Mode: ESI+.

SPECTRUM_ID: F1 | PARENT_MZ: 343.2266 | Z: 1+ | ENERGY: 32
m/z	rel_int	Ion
325.2164	100	C22H29O2+ loss of H2O
95.0862	20	C7H11+
93.0695	19	C7H9+
157.1020	18	C12H13+
307.2047	16
133.1005	15	C10H13+
131.0856	15	C10H11+
81.0698	14	C6H9+
171.1171	13	C13H15+
159.1165	12	C12H15+
105.0701	12	C8H9+
145.1010	11	C11H13+
91.0542	11	C7H7+
183.1158	11
169.1016	11	C13H13+
119.0852	10	C9H11+
155.0861	10	C12H11+
227.1438	10
117.0692	10	C9H9+
297.2216	10
67.0543	9	C5H7+
107.0855	9	C8H11+
149.0962	9
137.0965	9
199.1112	9
159.0801	9
301.2162	9
85.0284	9
END
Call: Level 3: related to the [M+H-H2O]+ ion of Gitoxigenin, CC12CCC(O)CC1CCC1C2CCC2(C)C(C3=CC(=O)OC3)C(O)CC12O, with -CH2O (-30.0106 Da). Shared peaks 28, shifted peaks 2. Ion formula C22H31O3+. Treat the relationship as a lead only. Observed at 12.3 min.

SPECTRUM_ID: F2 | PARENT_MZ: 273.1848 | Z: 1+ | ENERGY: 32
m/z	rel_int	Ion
273.1842	100	precursor
227.1799	27	C17H23+ loss of CH2O2
171.1168	19	C13H15+
157.1013	12	C12H13+
143.0856	11	C11H11+
217.1225	9	C14H17O2+ loss of C4H8
255.1738	8	C18H23O+ loss of H2O
131.0857	8	C10H11+
129.0702	8	C10H9+
185.1325	8	C14H17+ loss of C4H8O2
119.0859	6	C9H11+
245.1903	5	C17H25O+ loss of CO
145.1013	5	C11H13+
189.0908	5	C12H13O2+ loss of C6H12
213.1639	5	C16H21+ loss of C2H4O2
117.0696	5	C9H9+
185.0957	4	C13H13O+ loss of C5H12O
91.0545	4	C7H7+
203.1061	4	C13H15O2+ loss of C5H10
199.1110	4	C14H15O+ loss of C4H10O
105.0701	4	C8H9+
133.1013	4	C10H13+
220.8837	4
147.1174	3	C11H15+
161.0962	3	C11H13O+
93.0700	3	C7H9+
67.0546	3	C5H7+
175.1113	3	C12H15O+ loss of C6H10O
END
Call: Ion formula C18H25O2+; adduct and structure open. Observed at 12.3 min.

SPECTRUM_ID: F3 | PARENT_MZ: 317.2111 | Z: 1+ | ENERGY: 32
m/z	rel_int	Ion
317.2112	100	precursor
299.2007	66	C20H27O2+ loss of H2O
281.1899	23	C20H25O+ loss of 2 H2O
215.1435	18	C15H19O+
271.2065	15	C19H27O+ loss of CH2O2
169.1013	11	C13H13+
185.0967	10	C13H13O+
155.0860	10	C12H11+
173.0966	10	C12H13O+
145.1017	10	C11H13+
159.0807	9	C11H11O+
201.1290	9
131.0856	9	C10H11+
183.1173	8	C14H15+
257.1901	8	C18H25O+ loss of C2H4O2
187.1121	8	C13H15O+
133.1013	8	C10H13+
147.0807	8	C10H11O+
201.0882	8
255.1741	7	C18H23O+ loss of C2H6O2
263.1805	7	C20H23+ loss of 3 H2O
273.1855	7	C18H25O2+ loss of C2H4O
133.0659	7
197.1341	6
253.1942	6
129.0698	6	C10H9+
211.1121	6
143.0860	6	C11H11+
END
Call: Ion formula C20H29O3+; adduct and structure open. Observed at 12.3 min.

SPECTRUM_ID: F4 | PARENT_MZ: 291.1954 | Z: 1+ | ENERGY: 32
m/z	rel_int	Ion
131.0858	100	C10H11+
177.0913	80	C11H13O2+
273.1851	73	C18H25O2+ loss of H2O
149.0964	31	C10H13O+
227.1797	30	C17H23+ loss of CH2O2 + H2O
245.1905	25	C17H25O+ loss of CH2O2
171.1170	17	C13H15+
91.0544	13	C7H7+
147.1170	13	C11H15+
133.1015	12	C10H13+
99.0805	12	C6H11O+
119.0856	11	C9H11+
71.0857	11	C5H11+
157.1014	11	C12H13+
217.1220	10	C14H17O2+ loss of C4H10O
143.0857	10	C11H11+
175.1116	9	C12H15O+
129.0700	8	C10H9+
165.0914	6	C10H13O2+
185.1333	6	C14H17+
105.0702	6	C8H9+
135.0441	6	C8H7O2+
117.0703	6	C9H9+
151.1124	6	C10H15O+
145.1014	5	C11H13+
255.1741	4	C18H23O+ loss of 2 H2O
93.0697	4
189.0917	4
END
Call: Ion formula C18H27O3+; adduct and structure open. Observed at 12.3 min.

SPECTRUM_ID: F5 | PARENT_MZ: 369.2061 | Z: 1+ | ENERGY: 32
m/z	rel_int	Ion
369.2065	100	precursor
351.1952	39	C23H27O3+ loss of H2O
323.2014	28	C22H27O2+ loss of CH2O2
281.1909	15	C20H25O+ loss of C3H4O3
305.1911	13	C22H25O+ loss of CH2O2 + H2O
333.1847	11	C23H25O2+ loss of 2 H2O
207.1181	7
197.0960	7	C14H13O+
263.1831	7
285.1532	7
267.1439	6
81.0700	6	C6H9+
239.1480	6
181.1010	6	C14H13+
169.1017	5	C13H13+
167.0867	5	C13H11+
211.1089	5
155.0848	5	C12H11+
193.0991	5
197.1339	5
225.1311	5
129.0701	5	C10H9+
221.1360	4
105.0704	4	C8H9+
171.0800	4	C12H11O+
309.1856	4	C21H25O2+ loss of C2H4O2
183.0807	4	C13H11O+
95.0857	4	C7H11+
END
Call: Ion formula C23H29O4+; adduct and structure open. Observed at 12.3 min.

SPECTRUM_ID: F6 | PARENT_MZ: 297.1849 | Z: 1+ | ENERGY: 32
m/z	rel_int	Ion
297.1844	100	precursor
213.1275	17	C15H17O+ loss of C5H8O
279.1740	16	C20H23O+ loss of H2O
199.1120	8	C14H15O+ loss of C6H10O
269.1921	6
255.1798	6
283.0294	5
185.0958	5	C13H13O+
181.1008	5	C14H13+
195.1174	5	C15H15+
81.0698	5	C6H9+
131.0855	5	C10H11+
169.1006	5	C13H13+
201.1275	5	C14H17O+ loss of C6H8O
251.1836	5
187.1113	4	C13H15O+
171.1165	4	C13H15+
157.1011	4	C12H13+
143.0861	4	C11H11+
183.1167	4	C14H15+
261.1645	4	C20H21+ loss of 2 H2O
93.0705	4	C7H9+
155.0857	4	C12H11+
91.0546	3	C7H7+
185.1325	3	C14H17+
129.0702	3	C10H9+
281.0526	3
123.0805	3	C8H11O+
END
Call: Ion formula C20H25O2+; adduct and structure open. Observed at 12.3 min.

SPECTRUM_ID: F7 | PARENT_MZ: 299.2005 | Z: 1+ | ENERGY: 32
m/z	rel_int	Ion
299.2005	100	precursor
281.1896	24	C20H25O+ loss of H2O
215.1440	22	C15H19O+ loss of C5H8O
169.1012	10	C13H13+
159.0807	10	C11H11O+
183.1170	9	C14H15+
129.0701	8	C10H9+
263.1790	7	C20H23+ loss of 2 H2O
155.0855	7	C12H11+
211.1106	6
239.1840	6
131.0855	6	C10H11+
203.1436	6	C14H19O+ loss of C6H8O
253.1974	5
225.1261	5
157.1017	5	C12H13+
145.0645	5	C10H9O+
143.0858	5	C11H11+
201.1274	5	C14H17O+ loss of C6H10O
207.1162	4
197.0991	4
117.0698	4	C9H9+
197.1295	4
229.1216	4	C15H17O2+ loss of C5H10
105.0702	4	C8H9+
133.0648	4	C9H9O+
147.0809	4	C10H11O+
271.2075	4
END
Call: Ion formula C20H27O2+; adduct and structure open. May be an in-source fragment. Observed at 12.3 min.

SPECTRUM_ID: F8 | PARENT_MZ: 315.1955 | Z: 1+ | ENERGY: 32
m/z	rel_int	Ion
315.1958	100	precursor
297.1849	65	C20H25O2+ loss of H2O
213.1271	29	C15H17O+
279.1733	19
185.0950	15
199.1111	12	C14H15O+
201.1266	11
131.0859	10	C10H11+
269.1901	10	C19H25O+ loss of CH2O2
157.1003	10
133.0645	9	C9H9O+
169.1011	9	C13H13+
181.1018	9	C14H13+
183.1157	8
81.0700	8	C6H9+
143.0861	8	C11H11+
129.0703	7	C10H9+
287.2004	7	C19H27O2+ loss of CO
255.1774	7
145.1026	7
107.0852	7	C8H11+
159.0797	7	C11H11O+
195.1152	7
187.1106	7
231.1356	7
203.1056	7
171.1167	7	C13H15+
91.0539	6	C7H7+
END
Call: Ion formula C20H27O3+; adduct and structure open. Observed at 12.3 min.

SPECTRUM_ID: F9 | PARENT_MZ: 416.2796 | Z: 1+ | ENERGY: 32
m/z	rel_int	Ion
416.2784	100	precursor
233.1411	9	C14H19NO2+•
289.2058	8
246.1492	7	C15H20NO2+
398.2340	7
244.2057	6	C17H26N+
232.1333	5	C14H18NO2+
370.2745	4	C24H36NO2+ loss of CH2O2
189.1511	3	C13H19N+•
201.1505	2	C14H19N+•
219.1250	2	C13H17NO2+•
200.1441	2	C14H18N+
132.0805	2	C9H10N+
218.1173	2	C13H16NO2+
290.2116	2
119.0720	2
247.1565	1	C15H21NO2+•
188.1429	1	C13H18N+
354.2137	1
94.0654	1	C6H8N+
187.1363	1	C13H17N+•
260.1679	1
180.1038	1
186.1286	1	C13H16N+
181.1103	1	C10H15NO2+•
148.1133	1
160.1126	1	C11H14N+
118.0649	1	C8H8N+
END
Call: Ion formula C25H38NO4+; adduct and structure open. Observed at 12.3 min.

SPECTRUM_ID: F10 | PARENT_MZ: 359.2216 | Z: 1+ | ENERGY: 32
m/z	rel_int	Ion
359.2207	100	precursor
341.2113	33	C22H29O3+ loss of H2O
323.2002	14	C22H27O2+ loss of 2 H2O
313.2174	9	C21H29O2+ loss of CH2O2
281.1920	8
299.2018	8	C20H27O2+ loss of C2H4O2
295.2072	7
137.0962	6	C9H13O+
81.0700	5	C6H9+
169.1009	5	C13H13+
183.1152	4
211.1126	4	C15H15O+
253.1986	4
131.0857	4	C10H11+
225.1290	4
185.0961	4	C13H13O+
305.1910	4	C22H25O+ loss of 3 H2O
143.0863	4	C11H11+
95.0854	4	C7H11+
197.0968	3	C14H13O+
263.1803	3	C20H23+ loss of C2H8O4
207.1172	3
173.0958	3	C12H13O+
187.1120	3	C13H15O+
185.1338	3
229.1213	3
155.0858	3	C12H11+
145.1021	3	C11H13+
END
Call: Ion formula C22H31O4+; adduct and structure open. Observed at 12.3 min.

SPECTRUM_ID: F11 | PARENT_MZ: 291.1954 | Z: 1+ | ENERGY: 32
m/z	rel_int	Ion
131.0858	100	C10H11+
93.0701	90	C7H9+
273.1763	80
243.2512	74
81.0701	73	C6H9+
107.0858	72	C8H11+
119.0855	67	C9H11+
121.1017	66	C9H13+
147.1170	64	C11H15+
133.1014	61	C10H13+
95.0862	57	C7H11+
163.1482	49	C12H19+
177.0923	49
227.1803	48	C17H23+ loss of CH2O2 + H2O
105.0699	45	C8H9+
157.1026	44
221.1548	44	C14H21O2+ loss of C4H6O
175.1120	41	C12H15O+
67.0542	40	C5H7+
79.0546	38	C6H7+
149.1330	38	C11H17+
135.1177	37	C10H15+
109.1008	37	C8H13+
161.1323	36	C12H17+
91.0542	36	C7H7+
149.0968	33	C10H13O+
171.1153	31
175.1479	28	C13H19+
END
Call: Ion formula C18H27O3+; adduct and structure open. Observed at 12.4 min.

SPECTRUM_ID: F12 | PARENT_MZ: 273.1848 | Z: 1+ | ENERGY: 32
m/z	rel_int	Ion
105.0699	100	C8H9+
227.1802	96	C17H23+ loss of CH2O2
171.1166	92	C13H15+
119.0859	86	C9H11+
157.1010	80	C12H13+
161.1330	79	C12H17+
255.2155	78
203.1441	74	C14H19O+ loss of C4H6O
143.0860	73	C11H11+
131.0856	65	C10H11+
185.1339	63
147.0806	62	C10H11O+
147.1169	62	C11H15+
91.0544	56	C7H7+
133.1015	55	C10H13+
175.1490	53	C13H19+ loss of C5H6O2
93.0698	52	C7H9+
145.1012	52	C11H13+
133.0657	51	C9H9O+
159.1164	51	C12H15+
129.0702	50	C10H9+
81.0700	49	C6H9+
189.1286	48	C13H17O+ loss of C5H8O
95.0854	42	C7H11+
175.1124	40	C12H15O+ loss of C6H10O
117.0704	40	C9H9+
107.0851	39	C8H11+
173.1325	35	C13H17+
END
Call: Ion formula C18H25O2+; adduct and structure open. Observed at 12.4 min.

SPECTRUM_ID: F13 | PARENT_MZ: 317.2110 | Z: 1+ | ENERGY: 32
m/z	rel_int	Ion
317.2121	100	precursor
299.2007	57	C20H27O2+ loss of H2O
289.2165	19	C19H29O2+ loss of CO
271.2065	18	C19H27O+ loss of CH2O2
201.1279	15	C14H17O+
281.1891	14
119.0857	13	C9H11+
105.0702	11	C8H9+
215.1434	11	C15H19O+
95.0857	9	C7H11+
145.1016	9	C11H13+
131.0858	9	C10H11+
159.1159	9
133.1012	8	C10H13+
81.0700	7	C6H9+
257.1942	7
183.1188	7
173.1332	7	C13H17+
159.0828	6
147.1168	6	C11H15+
253.1968	6
161.1333	6	C12H17+
197.1335	6	C15H17+
155.0850	6	C12H11+
93.0696	6	C7H9+
191.1066	6	C12H15O2+
143.0865	6	C11H11+
171.1174	6	C13H15+
END
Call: Ion formula C20H29O3+; adduct and structure open. Observed at 12.4 min.

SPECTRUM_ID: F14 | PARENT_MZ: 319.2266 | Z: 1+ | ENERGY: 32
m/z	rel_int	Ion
301.2161	100	C20H29O2+ loss of H2O
319.2269	79	precursor
283.2057	25	C20H27O+ loss of 2 H2O
131.0857	21	C10H11+
275.2007	20	C18H27O2+ loss of C2H4O
273.2220	17	C19H29O+ loss of CH2O2
171.1167	15	C13H15+
105.0700	14	C8H9+
93.0700	14	C7H9+
203.1444	13
145.1013	13	C11H13+
119.0856	12	C9H11+
157.1014	12	C12H13+
185.1339	12
81.0699	12	C6H9+
67.0544	11	C5H7+
117.0699	11	C9H9+
95.0856	11	C7H11+
173.1336	10	C13H17+
143.0856	10	C11H11+
87.0442	10	C4H7O2+
133.1008	10	C10H13+
159.1179	9	C12H15+
129.0700	9	C10H9+
91.0544	9	C7H7+
147.1179	9	C11H15+
147.0813	9	C10H11O+
189.1282	9	C13H17O+
END
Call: Ion formula C20H31O3+; adduct and structure open. Observed at 12.4 min.

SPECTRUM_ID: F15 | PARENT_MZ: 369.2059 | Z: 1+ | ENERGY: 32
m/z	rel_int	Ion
369.2060	100	precursor
351.1954	34	C23H27O3+ loss of H2O
323.2004	29	C22H27O2+ loss of CH2O2
281.1900	22	C20H25O+ loss of C3H4O3
305.1895	12	C22H25O+ loss of CH2O2 + H2O
333.1833	11
263.1816	9
197.0958	9	C14H13O+
207.1168	8	C16H15+
285.1530	7
197.1334	7	C15H17+
211.1120	6	C15H15O+
169.0998	6
295.2041	5
155.0859	5	C12H11+
225.1279	5	C16H17O+
193.1019	5	C15H13+
181.1016	5	C14H13+
221.1329	5	C17H17+
239.1439	5	C17H19O+
355.1865	4
183.1172	4	C14H15+
183.0806	4	C13H11O+
267.1376	4	C18H19O2+
185.0959	4	C13H13O+
81.0698	4	C6H9+
167.0861	4	C13H11+
309.1846	4	C21H25O2+ loss of C2H4O2
END
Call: Ion formula C23H29O4+; adduct and structure open. Observed at 12.4 min.

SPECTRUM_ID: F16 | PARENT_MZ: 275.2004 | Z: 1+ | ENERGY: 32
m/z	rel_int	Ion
275.2008	100	precursor
191.1069	16	C12H15O2+ loss of C6H12
257.1898	13	C18H25O+ loss of H2O
145.1015	11	C11H13+
105.0701	10	C8H9+
131.0856	9	C10H11+
119.0857	9	C9H11+
215.1802	8	C16H23+ loss of C2H4O2
159.1170	8	C12H15+
147.1172	8	C11H15+
177.1275	7	C12H17O+ loss of C6H10O
187.1118	6	C13H15O+ loss of C5H12O
91.0543	6	C7H7+
117.0701	6	C9H9+
161.1326	5	C12H17+
133.1014	5	C10H13+
229.1971	5
169.1012	5
239.1806	5	C18H23+ loss of 2 H2O
173.1326	5	C13H17+
95.0857	4	C7H11+
81.0700	4	C6H9+
183.1172	4
93.0700	4	C7H9+
107.0858	3	C8H11+
67.0544	3	C5H7+
205.1220	3	C13H17O2+ loss of C5H10
79.0544	3	C6H7+
END
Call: Ion formula C18H27O2+; adduct and structure open. Observed at 12.4 min.

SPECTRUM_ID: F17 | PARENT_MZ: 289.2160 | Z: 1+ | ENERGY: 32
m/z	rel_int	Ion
289.2172	100	precursor
261.2214	22	C18H29O+ loss of CO
191.1430	21	C13H19O+ loss of C6H10O
271.2065	14	C19H27O+ loss of H2O
93.0701	12	C7H9+
119.0856	8	C9H11+
243.2123	8
105.0701	7	C8H9+
121.0650	7	C8H9O+
173.1335	7	C13H17+
106.0864	7
131.0856	7	C10H11+
159.1169	7	C12H15+
133.1016	7	C10H13+
83.0856	7	C6H11+
107.0863	6	C8H11+
145.1015	6	C11H13+
169.1010	6
55.0545	6	C4H7+
253.1953	5	C19H25+ loss of 2 H2O
81.0700	5	C6H9+
179.1426	5	C12H19O+
91.0543	5	C7H7+
147.1175	5	C11H15+
161.1325	5	C12H17+
187.1495	4
95.0857	4	C7H11+
183.1168	4
END
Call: Ion formula C19H29O2+; adduct and structure open. Observed at 12.4 min.

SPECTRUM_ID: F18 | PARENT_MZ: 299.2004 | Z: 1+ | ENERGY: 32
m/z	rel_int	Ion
299.2005	100	precursor
281.1901	22	C20H25O+ loss of H2O
215.1441	15	C15H19O+ loss of C5H8O
169.1010	8	C13H13+
201.1275	8	C14H17O+ loss of C6H10O
183.1167	8	C14H15+
159.0802	7	C11H11O+
271.2073	7
155.0863	6	C12H11+
129.0704	6	C10H9+
253.1981	6
171.1166	6	C13H15+
211.1113	5	C15H15O+ loss of C5H12O
263.1791	5	C20H23+ loss of 2 H2O
185.0957	5	C13H13O+
239.1833	5
197.1328	5	C15H17+
143.0851	5	C11H11+
203.1428	5	C14H19O+ loss of C6H8O
145.0644	5	C10H9O+
131.0861	5	C10H11+
225.1257	5
187.1112	4	C13H15O+
157.1007	4	C12H13+
173.0960	4	C12H13O+
197.0956	4	C14H13O+
133.0645	4	C9H9O+
105.0702	4	C8H9+
END
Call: Ion formula C20H27O2+; adduct and structure open. Observed at 12.4 min.
Possible structures for C20H30O4 [M+H-2H2O]+ (probability): 0.12 Prostaglandin J2, CCCCCC(O)C=CC1C(=O)C=CC1CC=CCCCC(=O)O | 0.88 other

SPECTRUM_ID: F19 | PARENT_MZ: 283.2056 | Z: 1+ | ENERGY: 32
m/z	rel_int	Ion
283.2055	100	precursor
265.1951	14	C20H25+ loss of H2O
199.1114	12	C14H15O+ loss of C6H12
185.0957	8	C13H13O+ loss of C7H14
171.1163	7	C13H15+
185.1327	7	C14H17+ loss of C6H10O
209.1321	6	C16H17+ loss of C4H10O
181.1011	6	C14H13+
157.1010	5	C12H13+
213.1265	5
183.1171	5	C14H15+
143.0859	4	C11H11+
169.1012	4	C13H13+
239.1799	4	C18H23+ loss of C2H4O
195.1168	4	C15H15+ loss of C5H12O
255.2145	4
199.1491	4	C15H19+ loss of C5H8O
227.1408	3
131.0855	3	C10H11+
129.0701	3	C10H9+
167.0851	3	C13H11+
223.1482	3	C17H19+ loss of C3H8O
155.0859	3	C12H11+
197.1323	2	C15H17+ loss of C5H10O
203.1431	2	C14H19O+ loss of C6H8
187.1111	2	C13H15O+ loss of C7H12
105.0700	2	C8H9+
145.1015	2	C11H13+
END
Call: Ion formula C20H27O+; adduct and structure open. Observed at 12.4 min.

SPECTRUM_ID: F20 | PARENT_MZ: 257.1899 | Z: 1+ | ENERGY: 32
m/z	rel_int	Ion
257.1892	100	precursor
129.0700	29	C10H9+
145.1013	11	C11H13+
173.0969	9	C12H13O+ loss of C6H12
239.1794	8	C18H23+ loss of H2O
183.1169	7	C14H15+ loss of C4H10O
213.1640	6	C16H21+ loss of C2H4O
169.1011	6	C13H13+ loss of C5H12O
171.1167	6	C13H15+ loss of C5H10O
131.0856	5	C10H11+
159.0805	4	C11H11O+ loss of C7H14
157.1010	4	C12H13+
187.1114	4	C13H15O+ loss of C5H10
187.1482	3	C14H19+ loss of C4H6O
201.1267	3	C14H17O+ loss of C4H8
159.1165	3	C12H15+ loss of C6H10O
141.0701	3	C11H9+
155.0855	3	C12H11+
197.1318	2	C15H17+ loss of C3H8O
117.0702	2	C9H9+
143.0854	2	C11H11+
173.1325	2	C13H17+ loss of C5H8O
229.1956	2	C17H25+ loss of CO
189.1266	1
185.1323	1
69.0702	1
215.1387	1
177.1269	1
END
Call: Ion formula C18H25O+; adduct and structure open. Observed at 12.4 min.

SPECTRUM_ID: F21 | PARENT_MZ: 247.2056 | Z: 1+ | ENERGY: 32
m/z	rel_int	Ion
247.2085	100	precursor
229.1961	23	C17H25+ loss of H2O
121.1013	18	C9H13+
93.0700	15	C7H9+
135.1168	13	C10H15+
131.0857	10	C10H11+
107.0857	10	C8H11+
163.1494	10
79.0545	9	C6H7+
81.0699	9	C6H9+
133.1014	9	C10H13+
145.1015	9	C11H13+
119.0857	8	C9H11+
149.1338	8
95.0855	8	C7H11+
147.1171	8	C11H15+
173.1328	7	C13H17+ loss of C4H10O
159.1173	7	C12H15+ loss of C5H12O
91.0543	6	C7H7+
149.0972	6	C10H13O+ loss of C7H14
67.0544	6	C5H7+
105.0700	6	C8H9+
177.1283	5
163.1134	4
187.1472	4
117.0699	4	C9H9+
161.1324	4	C12H17+ loss of C5H10O
109.1014	3	C8H13+
END
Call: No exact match. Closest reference: FA 18:3 ([M+H-H2O]+ 261.2213), shifted by -14.0157 (-CH2). (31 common, 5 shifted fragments) That gives C17H27O+. The link is tentative. Observed at 12.4 min.

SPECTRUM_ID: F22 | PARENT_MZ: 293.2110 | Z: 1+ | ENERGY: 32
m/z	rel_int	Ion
247.2057	100	C17H27O+ loss of CH2O2
293.2103	82	precursor
275.2003	58	C18H27O2+ loss of H2O
121.1015	28	C9H13+
145.1015	25	C11H13+
131.0856	22	C10H11+
93.0701	21	C7H9+
229.1955	18	C17H25+ loss of CH2O2 + H2O
149.0945	18
257.1895	18	C18H25O+ loss of 2 H2O
81.0700	17	C6H9+
159.1170	16	C12H15+
105.0700	16	C8H9+
95.0858	15	C7H11+
119.0857	14	C9H11+
67.0545	13	C5H7+
107.0854	12	C8H11+
79.0543	12	C6H7+
163.1096	12
133.1014	12	C10H13+
135.1173	11	C10H15+
117.0701	10	C9H9+
177.1250	10
91.0542	10	C7H7+
147.1170	9	C11H15+
109.1020	8	C8H13+
95.0496	8	C6H7O+
163.1457	7
END
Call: Ion formula C18H29O3+; adduct and structure open. Observed at 12.4 min.

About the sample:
Sample origin: Homo sapiens
Acquired on: Thermo Q Exactive HF-X Orbitrap
Clinical group: low semen quality
Material: seminal plasma
Birth outcome: Live birth
Sample: chromatography: Reversed phase; Acquity UPLC HSS T3 C18 (100 x 2.1mm, 1.8um)
Dataset: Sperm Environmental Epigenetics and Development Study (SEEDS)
